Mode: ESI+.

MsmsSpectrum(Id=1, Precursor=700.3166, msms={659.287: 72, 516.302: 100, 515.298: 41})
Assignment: No annotation. tR 13.6 min.

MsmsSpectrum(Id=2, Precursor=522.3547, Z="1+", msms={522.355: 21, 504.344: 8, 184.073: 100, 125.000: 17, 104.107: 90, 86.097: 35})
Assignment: [M+H]+ of LPC 18:1, C26H52NO7P (rule-based lipid annotation). tR 13.6 min.
Assigned peaks: 86.097 C5H12N+; 104.107 C5H14NO+; 125.000 C2H6O4P+; 184.073 C5H15NO4P+; 504.344 C26H51NO6P+ (loss of H2O); 522.355 precursor

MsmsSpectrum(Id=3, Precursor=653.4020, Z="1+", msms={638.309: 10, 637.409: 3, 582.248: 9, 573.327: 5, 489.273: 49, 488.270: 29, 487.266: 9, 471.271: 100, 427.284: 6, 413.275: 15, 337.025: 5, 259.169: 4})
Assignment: Not annotated. tR 13.7 min.

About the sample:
Acquired on: Q Exactive
Extract: methanol
Run type: medium control
Medium: MYM
Data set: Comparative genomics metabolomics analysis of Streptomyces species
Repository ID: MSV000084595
